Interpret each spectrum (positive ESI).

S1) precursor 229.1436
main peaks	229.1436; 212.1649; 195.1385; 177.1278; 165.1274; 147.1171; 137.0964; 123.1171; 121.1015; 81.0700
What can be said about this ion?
Ion formula C12H21O4+; adduct and structure open. Retention 3.7 min.
Peak formulas, by exact mass: m/z 229.1436 C12H21O4+ precursor | m/z 165.1274 C11H17O+ | m/z 147.1171 C11H15+ | m/z 137.0964 C9H13O+ | m/z 123.1171 C9H15+ | m/z 121.1015 C9H13+ | m/z 81.0700 C6H9+

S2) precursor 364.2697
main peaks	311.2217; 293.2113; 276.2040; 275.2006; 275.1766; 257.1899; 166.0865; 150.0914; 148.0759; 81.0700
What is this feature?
Ion formula C18H38NO6+; adduct and structure open. Retention 3.7 min.
Peak formulas, by exact mass: m/z 311.2217 C18H31O4+ | m/z 293.2113 C18H29O3+ | m/z 275.2006 C18H27O2+ | m/z 166.0865 C9H12NO2+ | m/z 150.0914 C9H12NO+ | m/z 81.0700 C6H9+

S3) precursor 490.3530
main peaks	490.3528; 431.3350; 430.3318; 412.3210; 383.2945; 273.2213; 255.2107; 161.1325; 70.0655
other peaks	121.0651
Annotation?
Ion formula C29H48NO5+; adduct and structure open. Retention 3.8 min.
Peak formulas, by exact mass: m/z 490.3528 C29H48NO5+ precursor | m/z 430.3318 C27H44NO3+ | m/z 412.3210 C27H42NO2+ | m/z 383.2945 C26H39O2+ | m/z 273.2213 C19H29O+ | m/z 255.2107 C19H27+ | m/z 161.1325 C12H17+ | m/z 121.0651 C8H9O+ | m/z 70.0655 C4H8N+

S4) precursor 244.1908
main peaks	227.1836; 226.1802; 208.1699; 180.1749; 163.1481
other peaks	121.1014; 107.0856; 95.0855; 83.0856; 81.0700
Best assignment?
Ion C13H26NO3+, likely [M+H]+ of C13H25NO3; structure open. Likely class: Fatty Acyls. Retention 3.8 min.
Peak formulas, by exact mass: m/z 226.1802 C13H24NO2+ | m/z 208.1699 C13H22NO+ | m/z 180.1749 C12H22N+ | m/z 163.1481 C12H19+ | m/z 121.1014 C9H13+ | m/z 107.0856 C8H11+ | m/z 95.0855 C7H11+ | m/z 83.0856 C6H11+ | m/z 81.0700 C6H9+
Possible structures for C13H25NO3 [M+H]+ (probability): 0.21 13-amino-13-oxotridecanoic acid, NC(=O)CCCCCCCCCCCC(=O)O (in silico) | 0.79 something else

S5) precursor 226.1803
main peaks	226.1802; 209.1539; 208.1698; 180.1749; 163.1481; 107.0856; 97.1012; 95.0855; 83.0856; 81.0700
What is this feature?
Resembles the [M+H-H2O]+ spectrum of FA 13:1;O2 (m/z 227.1642); the precursor differs by +HN -O. Ion formula C13H24NO2+. The formula is firmer than the structure. Co-elutes with S4, which gives this ion as a fragment: possibly formed in the source. Retention 3.8 min.
Peak formulas, by exact mass: m/z 226.1802 C13H24NO2+ precursor | m/z 180.1749 C12H22N+ | m/z 163.1481 C12H19+ | m/z 107.0856 C8H11+ | m/z 97.1012 C7H13+ | m/z 95.0855 C7H11+ | m/z 83.0856 C6H11+ | m/z 81.0700 C6H9+

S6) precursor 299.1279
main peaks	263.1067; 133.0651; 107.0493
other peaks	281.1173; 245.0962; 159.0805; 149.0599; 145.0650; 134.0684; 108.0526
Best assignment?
Enterolactone, C18H18O4, [M+H]+, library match (level 2). SMILES O=C1OCC(Cc2cccc(O)c2)C1Cc1cccc(O)c1 Regioisomers cannot be ruled out by MS2. Class: Lignans, neolignans and related compounds / Furanoid lignans. Retention 3.8 min.
Peak formulas, by exact mass: m/z 281.1173 C18H17O3+ | m/z 263.1067 C18H15O2+ | m/z 245.0962 C18H13O+ | m/z 159.0805 C11H11O+ | m/z 149.0599 C9H9O2+ | m/z 145.0650 C10H9O+ | m/z 133.0651 C9H9O+ | m/z 107.0493 C7H7O+ (*Cc1cccc(O)c1)

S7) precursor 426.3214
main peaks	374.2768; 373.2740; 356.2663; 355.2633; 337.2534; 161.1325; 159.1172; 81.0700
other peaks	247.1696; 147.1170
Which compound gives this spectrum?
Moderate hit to cholic acid, CC(CCC(=O)O)C1CCC2C3C(O)CC4CC(O)CCC4(C)C3CC(O)C12C; C24H40O5 as [M+NH4]+. The formula is firmer than the structure. Retention 3.8 min.
Peak formulas, by exact mass: m/z 373.2740 C24H37O3+ | m/z 355.2633 C24H35O2+ | m/z 337.2534 C24H33O+ | m/z 161.1325 C12H17+ | m/z 159.1172 C12H15+ | m/z 147.1170 C11H15+ | m/z 81.0700 C6H9+

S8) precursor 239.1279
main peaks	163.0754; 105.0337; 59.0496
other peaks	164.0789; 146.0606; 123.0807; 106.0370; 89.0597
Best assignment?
Ion C13H19O4+, likely [M+H]+ of C13H18O4; structure open. Retention 3.9 min.
Peak formulas, by exact mass: m/z 163.0754 C10H11O2+ | m/z 123.0807 C8H11O+ | m/z 105.0337 C7H5O+ | m/z 89.0597 C4H9O2+ | m/z 59.0496 C3H7O+
Possible structures for C13H18O4 [M+H]+ (probability): 0.14 2-[2-(2-methoxyethoxy)ethoxy]-1-phenylethanone, COCCOCCOCC(=O)c1ccccc1 | 0.09 1-(2-hydroxypropoxy)propan-2-yl benzoate, CC(O)COCC(C)OC(=O)c1ccccc1 | 0.77 something else

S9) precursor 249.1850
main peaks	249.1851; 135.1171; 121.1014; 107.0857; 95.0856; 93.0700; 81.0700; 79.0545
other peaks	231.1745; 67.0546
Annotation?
Ion formula C16H25O2+; adduct and structure open. Retention 3.9 min.
Peak formulas, by exact mass: m/z 249.1851 C16H25O2+ precursor | m/z 231.1745 C16H23O+ | m/z 135.1171 C10H15+ | m/z 121.1014 C9H13+ | m/z 107.0857 C8H11+ | m/z 95.0856 C7H11+ | m/z 93.0700 C7H9+ | m/z 81.0700 C6H9+ | m/z 79.0545 C6H7+ | m/z 67.0546 C5H7+

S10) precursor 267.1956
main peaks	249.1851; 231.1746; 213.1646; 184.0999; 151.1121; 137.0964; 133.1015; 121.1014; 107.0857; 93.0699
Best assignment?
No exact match. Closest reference: FA 18:2;O3 ([M+H-2H2O]+ 293.2111), shifted by -26.0157 (-C2H2). That gives C16H27O3+. The scaffold is a hypothesis. Retention 3.9 min.
Peak formulas, by exact mass: m/z 249.1851 C16H25O2+ | m/z 231.1746 C16H23O+ | m/z 213.1646 C16H21+ | m/z 151.1121 C10H15O+ | m/z 137.0964 C9H13O+ | m/z 133.1015 C10H13+ | m/z 121.1014 C9H13+ | m/z 107.0857 C8H11+ | m/z 93.0699 C7H9+

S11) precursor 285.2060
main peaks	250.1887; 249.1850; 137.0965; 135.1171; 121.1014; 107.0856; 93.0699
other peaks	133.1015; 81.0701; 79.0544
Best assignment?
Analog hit: FA 18:2;O3 | [M+H-H2O]+ | delta -26.0157 | -C2H2. Ion formula C16H29O4+. The scaffold is a hypothesis. Retention 3.9 min.
Peak formulas, by exact mass: m/z 249.1850 C16H25O2+ | m/z 137.0965 C9H13O+ | m/z 135.1171 C10H15+ | m/z 133.1015 C10H13+ | m/z 121.1014 C9H13+ | m/z 107.0856 C8H11+ | m/z 93.0699 C7H9+ | m/z 81.0701 C6H9+ | m/z 79.0544 C6H7+

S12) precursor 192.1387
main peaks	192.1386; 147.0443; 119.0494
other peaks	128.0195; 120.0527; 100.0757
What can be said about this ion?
Ion formula C12H18NO+; adduct and structure open. Retention 4.0 min.
Peak formulas, by exact mass: m/z 192.1386 C12H18NO+ precursor | m/z 119.0494 C8H7O+ | m/z 100.0757 C5H10NO+
